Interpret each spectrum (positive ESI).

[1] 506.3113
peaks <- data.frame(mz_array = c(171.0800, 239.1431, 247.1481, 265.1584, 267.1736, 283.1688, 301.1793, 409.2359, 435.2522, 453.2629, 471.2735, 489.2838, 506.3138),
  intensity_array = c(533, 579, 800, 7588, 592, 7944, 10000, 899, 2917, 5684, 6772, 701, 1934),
  assignment = c("C12H11O+", "C17H19O+", "C19H19+", "C19H21O+", "C19H23O+", "C19H23O2+", "C19H25O3+", NA, "C28H35O4+", "C28H37O5+", "C28H39O6+", "C28H41O7+", "C28H44NO7+ precursor"))
What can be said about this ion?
Composition C28H44NO7+; not identified further. Class: Steroids and steroid derivatives. (p = 1.00). tR 10.9 min.

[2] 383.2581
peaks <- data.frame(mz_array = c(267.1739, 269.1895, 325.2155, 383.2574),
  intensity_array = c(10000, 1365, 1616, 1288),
  assignment = c("C19H23O+", "C19H25O+", "C22H29O2+", "C25H35O3+ precursor"))
Which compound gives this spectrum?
Composition C25H35O3+; not identified further. (p = 0.99). tR 11.0 min.

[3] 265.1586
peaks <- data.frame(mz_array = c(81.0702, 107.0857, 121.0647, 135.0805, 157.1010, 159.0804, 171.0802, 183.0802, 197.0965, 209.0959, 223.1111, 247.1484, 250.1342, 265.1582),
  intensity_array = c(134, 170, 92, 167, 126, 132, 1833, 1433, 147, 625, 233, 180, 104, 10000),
  assignment = c("C6H9+", "C8H11+", "C8H9O+", "C9H11O+", "C12H13+", "C11H11O+", "C12H11O+", "C13H11O+", "C14H13O+", "C15H13O+", "C16H15O+", "C19H19+", NA, "C19H21O+ precursor"))
Identity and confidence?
Composition C19H21O+; not identified further. Class: Steroids and steroid derivatives. (p = 1.00). tR 11.1 min.

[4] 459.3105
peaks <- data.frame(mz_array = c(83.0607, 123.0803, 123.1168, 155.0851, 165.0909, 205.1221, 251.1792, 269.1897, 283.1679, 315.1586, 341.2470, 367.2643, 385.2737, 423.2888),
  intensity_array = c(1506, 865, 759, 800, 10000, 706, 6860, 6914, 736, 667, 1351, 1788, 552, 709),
  assignment = c(NA, "C8H11O+", "C9H15+", "C12H11+", "C10H13O2+", "C13H17O2+", "C19H23+", "C19H25O+", NA, "C19H23O4+", "C23H33O2+", "C25H35O2+", "C25H37O3+", "C28H39O3+"))
What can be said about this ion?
Best ion formula, uncertain: C28H43O5+. (p = 0.86). tR 11.1 min.

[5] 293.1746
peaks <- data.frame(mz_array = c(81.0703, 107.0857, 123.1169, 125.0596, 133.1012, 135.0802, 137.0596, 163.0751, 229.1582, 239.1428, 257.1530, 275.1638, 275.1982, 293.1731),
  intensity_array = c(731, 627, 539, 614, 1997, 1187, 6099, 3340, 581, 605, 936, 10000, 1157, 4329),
  assignment = c("C6H9+", "C8H11+", NA, "C7H9O2+", "C10H13+", "C9H11O+", "C8H9O2+", "C10H11O2+", "C16H21O+", "C17H19O+", "C17H21O2+", "C17H23O3+", NA, "C17H25O4+ precursor"))
What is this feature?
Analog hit: 9a-hydroxy-3,4a,5-trimethyl-5,6,7,8,8a,9-hexahydro-4H-benzo[f][1]benzofuran-2-one | CC1=C2CC3(C)C(C)CCCC3CC2(O)OC1=O | [M+H]+ | delta +42.0106 | +C2H2O. Ion C17H25O4+, neutral C17H24O4. The formula is firmer than the structure. tR 11.1 min.

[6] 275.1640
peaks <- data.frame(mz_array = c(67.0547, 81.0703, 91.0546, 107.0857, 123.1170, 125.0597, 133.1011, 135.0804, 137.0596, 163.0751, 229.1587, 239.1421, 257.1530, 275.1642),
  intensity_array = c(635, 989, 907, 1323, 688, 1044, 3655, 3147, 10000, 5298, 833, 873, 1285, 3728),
  assignment = c("C5H7+", "C6H9+", "C7H7+", "C8H11+", "C9H15+", "C7H9O2+", "C10H13+", "C9H11O+", "C8H9O2+", "C10H11O2+", "C16H21O+", "C17H19O+", "C17H21O2+", "C17H23O3+ precursor"))
Best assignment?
Composition C17H23O3+; not identified further. (p = 1.00) May be an in-source fragment of scan 5. tR 11.1 min.

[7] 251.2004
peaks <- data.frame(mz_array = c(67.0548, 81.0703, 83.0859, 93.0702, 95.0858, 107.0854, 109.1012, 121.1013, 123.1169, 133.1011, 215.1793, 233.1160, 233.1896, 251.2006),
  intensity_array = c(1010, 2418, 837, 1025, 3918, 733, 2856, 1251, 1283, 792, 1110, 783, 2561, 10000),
  assignment = c("C5H7+", "C6H9+", "C6H11+", "C7H9+", "C7H11+", "C8H11+", "C8H13+", NA, "C9H15+", "C10H13+", "C16H23+", NA, "C16H25O+", "C16H27O2+ precursor"))
What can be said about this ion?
Composition C16H27O2+; not identified further. Class: Fatty Acyls. (p = 1.00). tR 11.2 min.

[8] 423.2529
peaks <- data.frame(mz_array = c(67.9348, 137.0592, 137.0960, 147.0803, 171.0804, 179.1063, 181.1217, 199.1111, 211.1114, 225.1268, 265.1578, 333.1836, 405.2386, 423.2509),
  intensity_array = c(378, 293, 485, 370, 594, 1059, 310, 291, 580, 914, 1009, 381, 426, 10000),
  assignment = c(NA, "C8H9O2+", "C9H13O+", "C10H11O+", "C12H11O+", "C11H15O2+", "C11H17O2+", "C14H15O+", "C15H15O+", "C16H17O+", "C19H21O+", NA, NA, "C27H35O4+ precursor"))
What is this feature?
Best ion formula, uncertain: C27H35O4+. (p = 0.89). tR 11.2 min.

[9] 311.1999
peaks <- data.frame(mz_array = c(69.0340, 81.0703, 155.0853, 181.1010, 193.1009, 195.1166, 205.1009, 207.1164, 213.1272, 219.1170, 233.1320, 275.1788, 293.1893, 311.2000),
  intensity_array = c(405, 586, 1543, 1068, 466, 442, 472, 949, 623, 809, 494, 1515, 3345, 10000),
  assignment = c("C4H5O+", "C6H9+", "C12H11+", "C14H13+", "C15H13+", "C15H15+", NA, "C16H15+", "C15H17O+", NA, "C18H17+", "C21H23+", "C21H25O+", "C21H27O2+ precursor"))
What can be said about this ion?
Composition C21H27O2+; not identified further. (p = 0.99). tR 11.2 min.

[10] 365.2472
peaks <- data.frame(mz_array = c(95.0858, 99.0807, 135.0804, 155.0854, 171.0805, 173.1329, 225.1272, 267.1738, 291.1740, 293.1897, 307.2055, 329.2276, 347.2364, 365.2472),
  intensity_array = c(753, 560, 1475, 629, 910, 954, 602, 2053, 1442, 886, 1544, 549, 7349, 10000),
  assignment = c("C7H11+", "C6H11O+", "C9H11O+", "C12H11+", "C12H11O+", "C13H17+", "C16H17O+", "C19H23O+", "C21H23O+", "C21H25O+", "C22H27O+", NA, "C25H31O+", "C25H33O2+ precursor"))
What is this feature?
Composition C25H33O2+; not identified further. (p = 1.00). tR 11.2 min.

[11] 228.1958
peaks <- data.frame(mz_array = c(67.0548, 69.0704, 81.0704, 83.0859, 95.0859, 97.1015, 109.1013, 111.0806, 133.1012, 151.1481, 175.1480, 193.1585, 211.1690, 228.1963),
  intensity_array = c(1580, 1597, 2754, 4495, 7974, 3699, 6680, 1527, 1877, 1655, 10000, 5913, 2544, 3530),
  assignment = c("C5H7+", "C5H9+", "C6H9+", "C6H11+", "C7H11+", "C7H13+", "C8H13+", "C7H11O+", "C10H13+", "C11H19+", "C13H19+", "C13H21O+", "C13H23O2+", "C13H26NO2+ precursor"))
Identity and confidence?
Composition C13H26NO2+; not identified further. Class: Fatty Acyls. (p = 1.00). tR 11.4 min.

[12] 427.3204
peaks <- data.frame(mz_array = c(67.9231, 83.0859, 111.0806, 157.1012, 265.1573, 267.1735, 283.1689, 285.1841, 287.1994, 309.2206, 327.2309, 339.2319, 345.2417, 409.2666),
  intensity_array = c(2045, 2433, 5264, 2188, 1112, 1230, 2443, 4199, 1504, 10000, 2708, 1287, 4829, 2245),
  assignment = c(NA, "C6H11+", "C7H11O+", "C12H13+", NA, "C19H23O+", "C19H23O2+", "C19H25O2+", NA, "C22H29O+", "C22H31O2+", "C23H31O2+", "C22H33O3+", NA))
What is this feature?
Composition C28H43O3+; not identified further. Class: Steroids and steroid derivatives. (p = 0.96). tR 11.4 min.

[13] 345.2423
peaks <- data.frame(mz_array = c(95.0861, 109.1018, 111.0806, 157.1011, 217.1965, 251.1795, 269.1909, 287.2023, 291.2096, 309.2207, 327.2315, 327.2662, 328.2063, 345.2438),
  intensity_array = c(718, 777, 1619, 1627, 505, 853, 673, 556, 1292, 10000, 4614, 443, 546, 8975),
  assignment = c("C7H11+", "C8H13+", "C7H11O+", "C12H13+", NA, "C19H23+", "C19H25O+", NA, NA, "C22H29O+", "C22H31O2+", NA, NA, "C22H33O3+ precursor"))
What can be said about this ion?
Composition C22H33O3+; not identified further. (p = 0.99) Possibly an in-source product of scan 12. tR 11.5 min.

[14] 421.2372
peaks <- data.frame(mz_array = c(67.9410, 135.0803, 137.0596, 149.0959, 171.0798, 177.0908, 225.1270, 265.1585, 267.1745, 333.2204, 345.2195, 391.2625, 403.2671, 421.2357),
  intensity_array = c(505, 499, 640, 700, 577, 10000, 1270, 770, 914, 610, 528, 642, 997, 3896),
  assignment = c(NA, "C9H11O+", "C8H9O2+", "C10H13O+", "C12H11O+", "C11H13O2+", "C16H17O+", "C19H21O+", "C19H23O+", "C24H29O+", NA, NA, NA, "C27H33O4+ precursor"))
Best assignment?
Best ion formula, uncertain: C27H33O4+. (p = 0.87). tR 11.5 min.

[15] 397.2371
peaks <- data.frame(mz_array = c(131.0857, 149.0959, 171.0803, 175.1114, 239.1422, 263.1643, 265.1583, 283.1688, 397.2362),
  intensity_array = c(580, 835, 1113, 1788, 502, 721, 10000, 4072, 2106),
  assignment = c("C10H11+", "C10H13O+", "C12H11O+", "C12H15O+", "C17H19O+", "C16H23O3+", "C19H21O+", "C19H23O2+", "C25H33O4+ precursor"))
Identity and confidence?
Composition C25H33O4+; not identified further. (p = 0.99). tR 11.6 min.

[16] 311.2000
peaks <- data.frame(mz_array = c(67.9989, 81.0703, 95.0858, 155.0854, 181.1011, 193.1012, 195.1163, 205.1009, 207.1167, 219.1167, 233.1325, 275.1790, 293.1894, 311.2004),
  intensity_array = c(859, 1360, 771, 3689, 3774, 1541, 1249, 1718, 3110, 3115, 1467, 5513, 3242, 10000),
  assignment = c(NA, "C6H9+", "C7H11+", "C12H11+", "C14H13+", "C15H13+", "C15H15+", NA, "C16H15+", NA, "C18H17+", "C21H23+", "C21H25O+", "C21H27O2+ precursor"))
Identity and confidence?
Composition C21H27O2+; not identified further. (p = 0.99). tR 11.7 min.

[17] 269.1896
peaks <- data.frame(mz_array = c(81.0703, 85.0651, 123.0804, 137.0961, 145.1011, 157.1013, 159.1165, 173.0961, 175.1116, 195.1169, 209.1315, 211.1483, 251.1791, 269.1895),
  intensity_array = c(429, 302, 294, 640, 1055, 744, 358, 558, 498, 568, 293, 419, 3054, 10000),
  assignment = c("C6H9+", "C5H9O+", "C8H11O+", "C9H13O+", "C11H13+", "C12H13+", "C12H15+", "C12H13O+", "C12H15O+", "C15H15+", "C16H17+", "C16H19+", "C19H23+", "C19H25O+ precursor"))
Identity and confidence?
Composition C19H25O+; not identified further. (p = 1.00). tR 11.8 min.

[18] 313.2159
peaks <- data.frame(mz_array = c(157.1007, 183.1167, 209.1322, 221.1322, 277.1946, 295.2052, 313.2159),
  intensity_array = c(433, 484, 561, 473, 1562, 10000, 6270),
  assignment = c("C12H13+", "C14H15+", "C16H17+", NA, "C21H25+", "C21H27O+", "C21H29O2+ precursor"))
Best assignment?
Composition C21H29O2+; not identified further. (p = 1.00). tR 11.8 min.

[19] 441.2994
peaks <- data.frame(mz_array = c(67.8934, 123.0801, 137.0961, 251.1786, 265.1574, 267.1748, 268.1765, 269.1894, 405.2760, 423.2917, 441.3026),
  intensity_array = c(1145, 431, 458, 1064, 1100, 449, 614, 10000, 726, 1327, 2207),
  assignment = c(NA, "C8H11O+", "C9H13O+", "C19H23+", NA, "C19H23O+", NA, "C19H25O+", NA, NA, "C28H41O4+ precursor"))
Identity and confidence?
Composition C28H41O4+; not identified further. Class: Steroids and steroid derivatives. (p = 1.00). tR 11.8 min.

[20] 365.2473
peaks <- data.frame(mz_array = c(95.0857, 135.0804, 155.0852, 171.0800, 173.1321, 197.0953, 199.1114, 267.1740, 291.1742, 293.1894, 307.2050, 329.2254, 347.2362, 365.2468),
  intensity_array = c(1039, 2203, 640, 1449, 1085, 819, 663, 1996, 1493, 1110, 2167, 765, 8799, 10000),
  assignment = c("C7H11+", "C9H11O+", "C12H11+", "C12H11O+", "C13H17+", "C14H13O+", "C14H15O+", "C19H23O+", "C21H23O+", "C21H25O+", "C22H27O+", "C25H29+", "C25H31O+", "C25H33O2+ precursor"))
What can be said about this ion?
Composition C25H33O2+; not identified further. (p = 1.00). tR 11.8 min.

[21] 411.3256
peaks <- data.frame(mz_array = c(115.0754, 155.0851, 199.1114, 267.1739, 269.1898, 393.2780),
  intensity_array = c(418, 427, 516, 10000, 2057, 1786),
  assignment = c("C6H11O2+", "C12H11+", "C14H15O+", "C19H23O+", "C19H25O+", NA))
What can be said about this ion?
Composition C28H43O2+; not identified further. (p = 0.90). tR 11.9 min.
Chance of each structure: Cc1c2c(cc3c1C(O)CC1(C)C3CCC1C(C)C=CC(C)C(C)C)CCC(O)C2 as [M+H]+ 7% | ergosta-8,22-diene-3beta,5alpha,6beta,7alpha-tetrol, CC(C)C(C)C=CC(C)C1CCC2C3=C(CCC21C)C1(C)CCC(O)CC1(O)C(O)C3O as [M+H-2H2O]+ 5% | something else 88%

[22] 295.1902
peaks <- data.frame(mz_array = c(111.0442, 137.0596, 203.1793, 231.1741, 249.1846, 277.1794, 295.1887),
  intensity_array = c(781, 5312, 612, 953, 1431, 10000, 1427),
  assignment = c("C6H7O2+", "C8H9O2+", "C15H23+", "C16H23O+", "C16H25O2+", "C17H25O3+", "C17H27O4+ precursor"))
Identity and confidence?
Likely formula C17H26O4 ([M+H]+, ion C17H27O4+). (p = 0.84). tR 11.9 min.

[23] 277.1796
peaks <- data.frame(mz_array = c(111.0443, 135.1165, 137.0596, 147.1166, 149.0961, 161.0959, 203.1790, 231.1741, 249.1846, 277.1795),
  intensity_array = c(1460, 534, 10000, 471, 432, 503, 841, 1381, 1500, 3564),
  assignment = c("C6H7O2+", "C10H15+", "C8H9O2+", "C11H15+", "C10H13O+", "C11H13O+", "C15H23+", "C16H23O+", "C16H25O2+", "C17H25O3+ precursor"))
What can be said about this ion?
Composition C17H25O3+; not identified further. (p = 1.00). tR 12.0 min.

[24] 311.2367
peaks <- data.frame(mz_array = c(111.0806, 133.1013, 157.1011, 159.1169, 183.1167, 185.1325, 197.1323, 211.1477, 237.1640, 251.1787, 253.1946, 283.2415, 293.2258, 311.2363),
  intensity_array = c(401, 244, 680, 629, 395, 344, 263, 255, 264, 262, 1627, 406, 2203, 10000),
  assignment = c("C7H11O+", "C10H13+", "C12H13+", "C12H15+", "C14H15+", "C14H17+", "C15H17+", "C16H19+", "C18H21+", "C19H23+", "C19H25+", "C21H31+", "C22H29+", "C22H31O+ precursor"))
What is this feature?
Composition C22H31O+; not identified further. Class: Steroids and steroid derivatives. (p = 0.99). tR 12.0 min.

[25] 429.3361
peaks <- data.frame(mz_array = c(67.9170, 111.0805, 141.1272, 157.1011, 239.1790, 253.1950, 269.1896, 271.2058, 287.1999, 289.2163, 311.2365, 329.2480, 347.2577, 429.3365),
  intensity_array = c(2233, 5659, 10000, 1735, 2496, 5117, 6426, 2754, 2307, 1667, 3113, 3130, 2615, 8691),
  assignment = c(NA, "C7H11O+", "C9H17O+", "C12H13+", "C18H23+", "C19H25+", "C19H25O+", "C19H27O+", "C19H27O2+", "C19H29O2+", "C22H31O+", "C22H33O2+", "C22H35O3+", "C28H45O3+ precursor"))
What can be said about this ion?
Composition C28H45O3+; not identified further. Class: Steroids and steroid derivatives. (p = 1.00). tR 12.0 min.

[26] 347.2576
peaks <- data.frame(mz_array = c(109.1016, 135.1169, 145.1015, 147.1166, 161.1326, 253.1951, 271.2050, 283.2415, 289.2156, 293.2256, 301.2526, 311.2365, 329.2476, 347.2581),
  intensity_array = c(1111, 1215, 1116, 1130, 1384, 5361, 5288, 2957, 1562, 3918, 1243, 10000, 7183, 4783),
  assignment = c(NA, NA, "C11H13+", "C11H15+", "C12H17+", "C19H25+", "C19H27O+", "C21H31+", NA, "C22H29+", "C21H33O+", "C22H31O+", "C22H33O2+", "C22H35O3+ precursor"))
Annotation?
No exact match. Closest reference: 5,9-dimethyltetracyclo[11.2.1.0,.0,]hexadecane-5,14-dicarboxylic acid, CC1(C(=O)O)CCCC2(C)C3CCC4CC3(CCC12)CC4C(=O)O ([M+H-H2O]+ 317.2111), shifted by +30.0470 (+C2H6). That gives C22H35O3+. The scaffold is a hypothesis. Possibly an in-source product of scan 25. tR 12.0 min.

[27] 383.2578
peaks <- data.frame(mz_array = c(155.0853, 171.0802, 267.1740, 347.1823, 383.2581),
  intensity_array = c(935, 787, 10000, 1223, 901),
  assignment = c("C12H11+", "C12H11O+", "C19H23O+", NA, "C25H35O3+ precursor"))
Best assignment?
Composition C25H35O3+; not identified further. (p = 0.99). tR 12.1 min.

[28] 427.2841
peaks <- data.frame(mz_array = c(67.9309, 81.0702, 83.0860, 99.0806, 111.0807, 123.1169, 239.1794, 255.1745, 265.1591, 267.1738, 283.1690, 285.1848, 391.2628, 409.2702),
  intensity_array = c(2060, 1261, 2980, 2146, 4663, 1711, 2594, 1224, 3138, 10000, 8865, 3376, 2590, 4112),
  assignment = c(NA, "C6H9+", "C6H11+", "C6H11O+", "C7H11O+", "C9H15+", "C18H23+", "C18H23O+", "C19H21O+", "C19H23O+", "C19H23O2+", "C19H25O2+", "C27H35O2+", NA))
Annotation?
Composition C27H39O4+; not identified further. Class: Steroids and steroid derivatives. (p = 0.99). tR 12.1 min.

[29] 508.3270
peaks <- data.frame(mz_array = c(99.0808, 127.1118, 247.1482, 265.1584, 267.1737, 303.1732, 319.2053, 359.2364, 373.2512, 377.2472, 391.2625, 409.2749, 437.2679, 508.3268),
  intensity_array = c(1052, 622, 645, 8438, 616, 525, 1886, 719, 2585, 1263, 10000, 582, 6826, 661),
  assignment = c("C6H11O+", "C8H15O+", "C19H19+", "C19H21O+", "C19H23O+", NA, NA, "C26H31O+", NA, "C26H33O2+", "C27H35O2+", "C27H37O3+", "C28H37O4+", "C28H46NO7+ precursor"))
Best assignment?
Likely formula C28H42O7 ([M+NH4]+, ion C28H46NO7+). (p = 0.97). tR 12.1 min.

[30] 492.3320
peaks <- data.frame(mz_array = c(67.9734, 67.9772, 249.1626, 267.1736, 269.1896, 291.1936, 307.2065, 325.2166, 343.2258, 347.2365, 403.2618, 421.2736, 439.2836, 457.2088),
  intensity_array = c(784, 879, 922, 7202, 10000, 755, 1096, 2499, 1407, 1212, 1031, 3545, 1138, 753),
  assignment = c(NA, NA, NA, "C19H23O+", "C19H25O+", NA, NA, NA, "C22H31O3+", "C25H31O+", NA, "C28H37O3+", "C28H39O4+", NA))
What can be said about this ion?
Composition C28H46NO6+; not identified further. Class: Steroids and steroid derivatives. (p = 0.99). tR 12.2 min.

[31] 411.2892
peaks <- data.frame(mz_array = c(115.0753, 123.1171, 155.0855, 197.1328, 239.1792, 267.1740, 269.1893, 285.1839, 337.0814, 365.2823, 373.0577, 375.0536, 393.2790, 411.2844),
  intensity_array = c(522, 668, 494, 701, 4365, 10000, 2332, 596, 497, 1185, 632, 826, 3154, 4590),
  assignment = c("C6H11O2+", "C9H15+", "C12H11+", "C15H17+", "C18H23+", "C19H23O+", "C19H25O+", "C19H25O2+", NA, NA, NA, NA, "C27H37O2+", NA))
Best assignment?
Composition C27H39O3+; not identified further. Class: Steroids and steroid derivatives. (p = 1.00). tR 12.2 min.

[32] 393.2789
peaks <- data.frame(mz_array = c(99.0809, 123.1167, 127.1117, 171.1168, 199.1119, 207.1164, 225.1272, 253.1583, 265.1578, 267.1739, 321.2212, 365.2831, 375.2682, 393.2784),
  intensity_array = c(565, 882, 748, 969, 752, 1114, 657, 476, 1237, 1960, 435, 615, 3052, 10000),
  assignment = c("C6H11O+", "C9H15+", "C8H15O+", "C13H15+", "C14H15O+", "C16H15+", "C16H17O+", "C18H21O+", "C19H21O+", "C19H23O+", "C23H29O+", "C26H37O+", "C27H35O+", "C27H37O2+ precursor"))
What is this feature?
Composition C27H37O2+; not identified further. (p = 0.99) May be an in-source fragment of scan 31. tR 12.2 min.

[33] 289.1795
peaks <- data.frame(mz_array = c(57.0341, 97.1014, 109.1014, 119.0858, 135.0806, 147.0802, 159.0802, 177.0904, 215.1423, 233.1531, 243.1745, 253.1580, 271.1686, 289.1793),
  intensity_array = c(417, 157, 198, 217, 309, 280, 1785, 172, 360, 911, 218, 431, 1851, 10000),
  assignment = c("C3H5O+", "C7H13+", "C8H13+", "C9H11+", "C9H11O+", "C10H11O+", "C11H11O+", "C11H13O2+", "C15H19O+", "C15H21O2+", "C17H23O+", "C18H21O+", "C18H23O2+", "C18H25O3+ precursor"))
Which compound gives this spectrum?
Composition C18H25O3+; not identified further. (p = 1.00). tR 12.2 min.

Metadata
Organism: Solanum capsicoides
MS platform: Q Exactive Plus
Preparation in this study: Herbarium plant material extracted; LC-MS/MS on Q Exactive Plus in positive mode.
Study design: Herbarium leaf specimens from 15 Solanum species were profiled by untargeted LC-MS/MS. The design is a survey of species chemistry, with no treatment groups.
Run details: method: positive mode, Q Exactive Plus; material: herbarium plant specimen
Project: RFA Herbarium Solanum samples 2018
Tags: Solanum, Herbarium
